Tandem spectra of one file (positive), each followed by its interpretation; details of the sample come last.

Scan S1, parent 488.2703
50-100%: 163.1329 [C8H19O3+]
15-50%: 71.0498 [C4H7O+] 85.0290 [C4H5O2+] 107.0706 [C4H11O3+] 129.0548 [C6H9O3+]
4-15%: 89.0602 [C4H9O2+] 101.0966 [C6H13O+] 111.0444 [C6H7O2+] 147.0653 [C6H11O4+]
-> C20H42NO12+; most likely C20H38O12 as [M+NH4]+. No structure assigned. Class: Organooxygen compounds. Estimated probability 1.00. RT = 255 s

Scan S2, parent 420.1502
50-100%: 85.0290 [C4H5O2+] 127.0391 [C6H7O3+] 145.0496 [C6H9O4+]
15-50%: 87.0083 [C3H3O3+] 97.0289 [C5H5O2+] 105.0186 [C3H5O4+] 109.0287 [C6H5O2+] 155.0703 [C8H11O3+] 159.0288 [C6H7O5+] 197.0809 [C10H13O4+] 231.0491 263.0916 [C14H15O5+]
4-15%: 69.0341 [C4H5O+] 99.0447 [C5H7O2+] 108.0445 165.0548 [C9H9O3+] 167.0700 [C9H11O3+] 221.0805 [C12H13O4+]
-> Ion formula C17H26NO11+; adduct and structure open. Estimated probability 1.00. RT = 270 s

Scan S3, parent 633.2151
50-100%: 589.2261 [C28H38NaO12+ (loss of CO2)] 633.2200 [C29H38NaO14+ precursor]
15-50%: 385.1635 [C20H26NaO6+]
4-15%: 271.0439 [C9H12NaO8+] 547.2159 [C26H36NaO11+ (loss of C3H2O3)]
0-4%: 60.0627 317.0835 [C11H18NaO9+] 548.2052 559.6919
-> C29H38NaO14+; most likely C29H38O14 as [M+Na]+. No structure assigned. Estimated probability 0.96. RT = 273 s

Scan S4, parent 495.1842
50-100%: 289.0530 [C9H14NaO9+] 495.1837 [C22H32NaO11+ precursor]
15-50%: 229.1201 [C13H18NaO2+]
4-15%: 231.1349 [C13H20NaO2+] 245.0634 [C8H14NaO7+] 247.1309 [C13H20NaO3+] 287.0371 [C9H12NaO9+] 451.1941 [C21H32NaO9+ (loss of CO2)]
0-4%: 271.0417
-> C22H32NaO11+; most likely C22H32O11 as [M+Na]+. No structure assigned. Class: Prenol lipids. Estimated probability 0.99. RT = 257 s

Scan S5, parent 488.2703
50-100%: 163.1330 [C8H19O3+]
15-50%: 71.0499 [C4H7O+] 85.0289 [C4H5O2+] 107.0709 [C4H11O3+] 129.0547 [C6H9O3+]
4-15%: 81.1169 89.0602 [C4H9O2+] 111.0439 [C6H7O2+] 147.0649 [C6H11O4+]
0-4%: 57.0707 58.0333
-> C20H42NO12+; most likely C20H38O12 as [M+NH4]+. No structure assigned. Estimated probability 1.00. RT = 256 s

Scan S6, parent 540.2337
50-100%: 367.1288 [C20H19N2O5+] 508.2091 [C27H30N3O7+ (loss of CH4O)]
15-50%: 339.1341 [C19H19N2O4+] 385.1394 [C20H21N2O6+] 399.1550 [C21H23N2O6+]
4-15%: 325.1189 [C18H17N2O4+] 327.1340 [C18H19N2O4+] 337.1185 [C19H17N2O4+] 353.1137 [C19H17N2O5+] 368.1369 [C20H20N2O5+•] 540.2361 [C28H34N3O8+ precursor]
0-4%: 335.1013 476.1831 480.2125
-> Ion formula C28H34N3O8+; adduct and structure open. Estimated probability 0.95. RT = 276 s

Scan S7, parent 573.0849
50-100%: 573.0854 [C24H22NaO15+ precursor]
15-50%: 271.0421 [C9H12NaO8+] 325.0321 [C15H10NaO7+] 529.0979 [C23H22NaO13+ (loss of CO2)]
4-15%: 227.0531 [C8H12NaO6+] 324.0244 [C15H9NaO7+•] 487.0849 [C21H20NaO12+ (loss of C3H2O3)]
0-4%: 58.0312 82.8861 185.0415 [C6H10NaO5+] 191.9274 382.2334
-> Formula C24H22O15, ion [M+Na]+. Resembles Quercetin 3-O-malonylglucoside (O=C(O)CC(=O)OCC1OC(Oc2c(-c3ccc(O)c(O)c3)oc3cc(O)cc(O)c3c2=O)C(O)C(O)C1O) but not peak for peak; possibly an isomer. RT = 283 s

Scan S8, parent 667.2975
50-100%: 452.2184 [C25H30N3O5+] 478.1971 [C26H28N3O6+]
15-50%: 311.1385 [C18H19N2O3+] 337.1186 [C19H17N2O4+] 339.1353 [C19H19N2O4+] 510.2192 635.2687
4-15%: 140.0710 [C7H10NO2+] 166.0862 [C9H12NO2+] 287.1378 313.1186 [C17H17N2O4+] 338.1264 [C19H18N2O4+•] 371.1595 [C20H23N2O5+] 450.2035 [C25H28N3O5+] 458.1713 [C26H24N3O5+] 464.1800 496.2073 [C26H30N3O7+] 617.2592 [C33H37N4O8+ (loss of CH6O2)]
-> C34H43N4O10+; most likely C34H42N4O10 as [M+H]+. No structure assigned. Class: Tetrapyrroles and derivatives. Estimated probability 0.91. RT = 287 s.
Candidates for C34H42N4O10 [M+H]+, with the chance of each: COC(=O)C1C(=O)c2c([nH]c(CC3NC(=O)C(C)=C3CCO)c2C)C1c1[nH]c(CC2NC(=O)C(C(O)CO)=C2C)c(C)c1CCC(=O)O (in silico) 0.16; other 0.84

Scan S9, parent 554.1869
50-100%: 177.0547 [C10H9O3+]
15-50%: 151.0753 [C9H11O2+] 176.0833 [C11H12O2+•] 194.0939 [C11H14O3+•] 201.0545 [C12H9O3+] 339.1229 [C20H19O5+]
4-15%: 145.0285 [C9H5O2+] 164.0833 [C10H12O2+•] 175.0390 [C10H7O3+] 193.0862 [C11H13O3+] 231.0653 [C13H11O4+] 321.1107 351.1230 369.1355
0-4%: 323.1261 351.0706 489.1412 501.1351
-> C25H32NO13+; most likely C25H28O13 as [M+NH4]+. No structure assigned. Estimated probability 0.96. RT = 280 s

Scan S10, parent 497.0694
50-100%: 185.0209 [C9H6NaO3+] 335.0370 [C13H12NaO9+]
15-50%: 163.0389 [C9H7O3+ caffeoyl acylium] 173.0056 [C4H6NaO6+]
0-4%: 163.1239 258.9784 336.8898 497.0740 [C22H18NaO12+ precursor]
-> [M+Na]+ of C22H18O12: Chicoric acid, O=C(C=Cc1ccc(O)c(O)c1)OC(C(=O)O)C(OC(=O)C=Cc1ccc(O)c(O)c1)C(=O)O. Class: Carboxylic acids and derivatives. Estimated probability 0.92. RT = 288 s.
Candidates for C22H18O12 [M+Na]+, with the chance of each: Chicoric acid, O=C(C=Cc1ccc(O)c(O)c1)OC(C(=O)O)C(OC(=O)C=Cc1ccc(O)c(O)c1)C(=O)O 0.92; other 0.08

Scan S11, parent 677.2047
50-100%: 633.2152 [C29H38NaO14+ (loss of CO2)] 677.2049 [C30H38NaO16+ precursor]
15-50%: 232.0706 [C11H13NaO4+•] 591.2054 [C27H36NaO13+ (loss of C3H2O3)]
4-15%: 141.0521 [C5H10NaO3+] 227.0522 [C8H12NaO6+] 243.0476 [C8H12NaO7+] 271.0427 [C9H12NaO8+] 287.0369 [C9H12NaO9+] 429.1500
0-4%: 169.0473 185.0430 199.0588 245.0637 289.0519 423.1255 450.1138 457.1482
-> C30H38NaO16+; most likely C30H38O16 as [M+Na]+. No structure assigned. Estimated probability 0.96. RT = 279 s

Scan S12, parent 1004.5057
50-100%: 451.3210 [C30H43O3+]
15-50%: 433.3098 [C30H41O2+] 469.3331 [C30H45O4+]
4-15%: 173.1320 [C13H17+] 217.1584 [C15H21O+] 393.2787 [C27H37O2+] 405.3154 [C29H41O+] 415.3019 421.3107 [C29H41O2+] 423.3254 [C29H43O2+] 439.3200 [C29H43O3+]
0-4%: 85.8709 127.0389 141.1492 229.1595 403.3012 658.5639 850.3649
-> C48H78NO21+; most likely C48H74O21 as [M+NH4]+. No structure assigned. Class: Prenol lipids. Estimated probability 0.97. RT = 279 s

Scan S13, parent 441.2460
50-100%: 441.2460 [C21H38NaO8+ precursor]
4-15%: 201.0370 [C6H10NaO6+] 203.0527 [C6H12NaO6+] 261.1825 [C15H26NaO2+] 263.1982 [C15H28NaO2+]
0-4%: 289.0529
-> C21H38NaO8+; most likely C21H38O8 as [M+Na]+. No structure assigned. Estimated probability 0.99. RT = 292 s

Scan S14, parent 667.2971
50-100%: 337.1183 [C19H17N2O4+] 478.1976 [C26H28N3O6+]
15-50%: 338.1262 [C19H18N2O4+•] 369.1445 [C20H21N2O5+] 452.2182 [C25H30N3O5+] 510.2237 [C27H32N3O7+]
4-15%: 166.0862 [C9H12NO2+] 287.1380 311.1397 [C18H19N2O3+] 313.1189 [C17H17N2O4+] 339.1336 [C19H19N2O4+] 371.1602 [C20H23N2O5+] 458.1705 [C26H24N3O5+] 476.1790 496.2079 [C26H30N3O7+] 599.2493 [C33H35N4O7+ (loss of CH8O3)] 617.2565 635.2711 [C33H39N4O9+ (loss of CH4O)]
-> C34H43N4O10+; most likely C34H42N4O10 as [M+H]+. No structure assigned. Class: Tetrapyrroles and derivatives. Estimated probability 0.93. RT = 283 s.
Candidates for C34H42N4O10 [M+H]+, with the chance of each: COC(=O)C1C(=O)c2c([nH]c(CC3NC(=O)C(C)=C3CCO)c2C)C1c1[nH]c(CC2NC(=O)C(C(O)CO)=C2C)c(C)c1CCC(=O)O (in silico) 0.16; other 0.84

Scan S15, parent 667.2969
50-100%: 452.2183 [C25H30N3O5+]
15-50%: 311.1386 [C18H19N2O3+] 337.1180 [C19H17N2O4+] 339.1352 [C19H19N2O4+] 478.1976 [C26H28N3O6+] 510.2220 [C24H34N2O10+•] 635.2719 [C33H39N4O9+ (loss of CH4O)]
4-15%: 140.0709 [C7H10NO2+] 166.0860 [C9H12NO2+] 287.1385 [C16H19N2O3+] 312.1460 313.1186 [C17H17N2O4+] 338.1270 [C19H18N2O4+•] 371.1615 [C20H23N2O5+] 458.1711 [C26H24N3O5+] 476.1814 [C26H26N3O6+] 494.1919 [C26H28N3O7+] 617.2578
-> C34H43N4O10+; most likely C34H42N4O10 as [M+H]+. No structure assigned. Class: Tetrapyrroles and derivatives. Estimated probability 0.91. RT = 286 s.
Candidates for C34H42N4O10 [M+H]+, with the chance of each: COC(=O)C1C(=O)c2c([nH]c(CC3NC(=O)C(C)=C3CCO)c2C)C1c1[nH]c(CC2NC(=O)C(C(O)CO)=C2C)c(C)c1CCC(=O)O (in silico) 0.16; other 0.84

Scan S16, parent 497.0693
50-100%: 185.0209 [C9H6NaO3+] 335.0373 [C13H12NaO9+]
15-50%: 163.0390 [C9H7O3+ caffeoyl acylium] 173.0058 [C4H6NaO6+]
4-15%: 86.0969 453.2089
0-4%: 50.9369 467.2778
-> [M+Na]+ of C22H18O12: Chicoric acid, O=C(C=Cc1ccc(O)c(O)c1)OC(C(=O)O)C(OC(=O)C=Cc1ccc(O)c(O)c1)C(=O)O. Class: Carboxylic acids and derivatives. Estimated probability 0.92. RT = 288 s.
Candidates for C22H18O12 [M+Na]+, with the chance of each: Chicoric acid, O=C(C=Cc1ccc(O)c(O)c1)OC(C(=O)O)C(OC(=O)C=Cc1ccc(O)c(O)c1)C(=O)O 0.92; other 0.08

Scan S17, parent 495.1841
50-100%: 495.1838 [C22H32NaO11+ precursor]
15-50%: 289.0526 [C9H14NaO9+] 451.1933 [C21H32NaO9+ (loss of CO2)]
4-15%: 245.0634 [C8H14NaO7+] 409.1829 [C19H30NaO8+ (loss of C3H2O3)]
0-4%: 50.9766 113.0622 217.0830 [C11H14NaO3+] 247.1294 271.0413 407.7815 477.9266
-> C22H32NaO11+; most likely C22H32O11 as [M+Na]+. No structure assigned. Estimated probability 0.97. RT = 261 s

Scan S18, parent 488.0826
50-100%: 133.0285 [C8H5O2+] 163.0391 [C9H7O3+] 265.0338 [C12H9O7+]
15-50%: 179.0336 [C9H7O4+]
4-15%: 98.0017 105.0339 [C7H5O+] 123.0441 [C7H7O2+] 149.0235 [C8H5O3+] 161.0230 [C9H5O3+] 254.9200 293.0296 [C13H9O8+] 321.0412 345.2047
-> Level 4: C22H14O12 | [M+NH4]+. RT = 288 s

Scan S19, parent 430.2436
50-100%: 216.1230 [C10H18NO4+]
15-50%: 123.1170 [C9H15+] 430.2437 [C21H36NO8+ precursor]
4-15%: 115.0392 [C5H7O3+] 159.0652 [C7H11O4+] 176.0917 [C7H14NO4+]
0-4%: 81.0704 242.1385
-> Ion formula C21H36NO8+; adduct and structure open. Class: Carboxylic acids and derivatives. Estimated probability 0.99. RT = 274 s

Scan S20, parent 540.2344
50-100%: 367.1294 [C20H19N2O5+] 508.2079 [C27H30N3O7+ (loss of CH4O)]
15-50%: 353.1125 [C19H17N2O5+]
4-15%: 163.0393 [C9H7O3+] 325.1182 [C18H17N2O4+] 327.1352 [C18H19N2O4+] 337.1195 [C19H17N2O4+] 339.1345 [C19H19N2O4+] 368.1362 [C20H20N2O5+•] 385.1411 [C20H21N2O6+] 399.1560 [C21H23N2O6+] 480.2143 [C26H30N3O6+ (loss of C2H4O2)] 540.2291 [C28H34N3O8+ precursor]
0-4%: 82.8793 104.0151 298.3253 335.1022 476.1827
-> Ion formula C28H34N3O8+; adduct and structure open. Estimated probability 0.95. RT = 284 s

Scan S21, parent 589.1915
50-100%: 137.0598 [C8H9O2+] 311.1283 [C19H19O4+]
15-50%: 85.0290 [C4H5O2+] 127.0391 [C6H7O3+] 161.0600 [C10H9O2+] 175.0756 [C11H11O2+] 279.1014 [C18H15O3+] 291.1023 [C19H15O3+] 323.1284 [C20H19O4+]
4-15%: 86.0969 87.0080 [C3H3O3+] 97.0290 [C5H5O2+] 99.0446 [C5H7O2+] 105.0190 [C3H5O4+] 109.0288 [C6H5O2+] 187.0757 [C12H11O2+] 198.7658 251.1058
-> Ion formula C29H33O13+; adduct and structure open. Estimated probability 0.99. RT = 283 s

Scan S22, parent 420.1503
50-100%: 85.0289 [C4H5O2+] 127.0391 [C6H7O3+] 145.0495 [C6H9O4+]
15-50%: 86.0969 97.0289 [C5H5O2+] 105.0185 [C3H5O4+] 109.0287 [C6H5O2+] 155.0703 [C8H11O3+] 159.0286 [C6H7O5+] 197.0810 [C10H13O4+] 231.0501 [C9H11O7+] 263.0913 [C14H15O5+]
4-15%: 81.0342 [C5H5O+] 87.0081 [C3H3O3+] 91.0758 [C4H11O2+] 99.0446 [C5H7O2+] 165.0547 [C9H9O3+] 167.0703 [C9H11O3+]
-> Ion formula C17H26NO11+; adduct and structure open. Estimated probability 1.00. RT = 271 s

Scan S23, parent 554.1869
50-100%: 176.0832 [C11H12O2+•] 177.0549 [C10H9O3+] 201.0548 [C12H9O3+]
15-50%: 151.0758 [C9H11O2+] 164.0838 [C10H12O2+•] 194.0943 [C11H14O3+•] 339.1236 [C20H19O5+] 351.1234
4-15%: 145.0281 [C9H5O2+] 175.0388 [C10H7O3+] 179.0700 [C10H11O3+] 193.0852 205.8945 231.0651 [C13H11O4+] 285.9723 345.6524 362.4362 369.1319
-> C25H32NO13+; most likely C25H28O13 as [M+NH4]+. No structure assigned. Estimated probability 0.96. RT = 281 s

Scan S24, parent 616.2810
50-100%: 85.0289 [C4H5O2+] 145.0496 [C6H9O4+]
15-50%: 97.0288 [C5H5O2+] 127.0389 [C6H7O3+] 141.0182 [C6H5O4+] 159.0284 [C6H7O5+] 163.0602 [C6H11O5+] 321.0820 [C12H17O10+]
4-15%: 69.0707 [C5H9+] 73.0291 [C3H5O2+] 111.1169 [C8H15+] 115.0392 [C5H7O3+] 133.0496 [C5H9O4+] 177.0396 [C6H9O6+] 241.0736 259.0813 [C11H15O7+] 339.0897 455.9975
-> C25H46NO16+; most likely C25H42O16 as [M+NH4]+. No structure assigned. Estimated probability 1.00. RT = 271 s

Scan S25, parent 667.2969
50-100%: 369.1443 [C20H21N2O5+] 510.2238 [C27H32N3O7+]
15-50%: 337.1183 [C19H17N2O4+] 371.1599 [C20H23N2O5+] 452.2181 [C25H30N3O5+] 478.1970 [C26H28N3O6+]
4-15%: 166.0860 [C9H12NO2+] 311.1381 338.1259 [C19H18N2O4+•] 339.1340 [C19H19N2O4+] 370.1523 [C20H22N2O5+•] 476.1813 [C26H26N3O6+] 599.2511 [C33H35N4O7+ (loss of CH8O3)] 635.2708 [C33H39N4O9+ (loss of CH4O)]
0-4%: 140.0709 287.1393 458.1687 667.2926 [C34H43N4O10+ precursor]
-> C34H43N4O10+; most likely C34H42N4O10 as [M+H]+. No structure assigned. Estimated probability 0.92. RT = 278 s.
Candidates for C34H42N4O10 [M+H]+, with the chance of each: COC(=O)C1C(=O)c2c([nH]c(CC3NC(=O)C(C)=C3CCO)c2C)C1c1[nH]c(CC2NC(=O)C(C(O)CO)=C2C)c(C)c1CCC(=O)O (in silico) 0.16; other 0.84

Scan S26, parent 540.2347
50-100%: 367.1288 [C20H19N2O5+] 508.2081 [C27H30N3O7+ (loss of CH4O)]
4-15%: 327.1336 [C18H19N2O4+] 337.1186 [C19H17N2O4+] 339.1337 [C19H19N2O4+] 353.1130 [C19H17N2O5+] 368.1368 [C20H20N2O5+•] 385.1388 [C20H21N2O6+] 399.1552 [C21H23N2O6+] 540.2335 [C28H34N3O8+ precursor]
0-4%: 325.1181 335.1027 476.1798 480.2119
-> Ion formula C28H34N3O8+; adduct and structure open. Estimated probability 0.95. RT = 281 s

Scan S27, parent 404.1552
50-100%: 85.0290 [C4H5O2+] 105.0186 [C3H5O4+] 127.0392 [C6H7O3+] 145.0496 [C6H9O4+]
15-50%: 97.0289 [C5H5O2+] 109.0288 [C6H5O2+] 159.0289 [C6H7O5+] 231.0499 [C9H11O7+]
4-15%: 69.0342 [C4H5O+] 73.0290 [C3H5O2+] 81.0342 [C5H5O+] 87.0082 [C3H3O3+] 99.0446 [C5H7O2+] 147.0288 [C5H7O5+] 189.0394 [C7H9O6+] 213.0397 [C9H9O6+] 247.0964 249.0602
-> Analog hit: a known compound | Cc1cc(OC2OC(COC(=O)CC(=O)O)C(O)C(O)C2O)c(C(C)C)cc1O | [M+NH4]+ | delta -28.0313 | -C2H4. That gives C17H22O10 ([M+NH4]+). Treat the relationship as a lead only. RT = 291 s

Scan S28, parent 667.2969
50-100%: 510.2238 [C27H32N3O7+]
15-50%: 337.1180 [C19H17N2O4+] 369.1447 [C20H21N2O5+]
4-15%: 338.1256 [C19H18N2O4+•] 370.1521 371.1609 [C20H23N2O5+] 452.2189 [C25H30N3O5+] 478.1974 [C26H28N3O6+] 635.2729 [C33H39N4O9+ (loss of CH4O)]
0-4%: 140.0706 166.0863 204.0652 339.1348 458.1712 476.1774 599.2585 617.2561 667.2955 [C34H43N4O10+ precursor]
-> C34H43N4O10+; most likely C34H42N4O10 as [M+H]+. No structure assigned. Class: Tetrapyrroles and derivatives. Estimated probability 0.91. RT = 276 s.
Candidates for C34H42N4O10 [M+H]+, with the chance of each: COC(=O)C1C(=O)c2c([nH]c(CC3NC(=O)C(C)=C3CCO)c2C)C1c1[nH]c(CC2NC(=O)C(C(O)CO)=C2C)c(C)c1CCC(=O)O (in silico) 0.16; other 0.84

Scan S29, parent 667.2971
50-100%: 510.2236 [C27H32N3O7+]
15-50%: 337.1182 [C19H17N2O4+] 369.1444 [C20H21N2O5+] 452.2171 [C25H30N3O5+] 478.1972 [C26H28N3O6+]
4-15%: 166.0867 [C9H12NO2+] 311.1401 [C18H19N2O3+] 313.1198 [C17H17N2O4+] 338.1258 [C19H18N2O4+•] 339.1352 [C19H19N2O4+] 370.1523 371.1602 [C20H23N2O5+] 476.1829 [C26H26N3O6+] 599.2518 [C33H35N4O7+ (loss of CH8O3)] 617.2614 [C33H37N4O8+ (loss of CH6O2)] 635.2672
0-4%: 140.0708 458.1733
-> C34H43N4O10+; most likely C34H42N4O10 as [M+H]+. No structure assigned. Estimated probability 0.92. RT = 277 s.
Candidates for C34H42N4O10 [M+H]+, with the chance of each: COC(=O)C1C(=O)c2c([nH]c(CC3NC(=O)C(C)=C3CCO)c2C)C1c1[nH]c(CC2NC(=O)C(C(O)CO)=C2C)c(C)c1CCC(=O)O (in silico) 0.16; other 0.84

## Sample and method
Organism listed for the study: Viridiplantae
Acquired on: Orbitrap Fusion
Setting: botanical garden, adult live plants
Project: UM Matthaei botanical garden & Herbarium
Keywords: Plant peptides
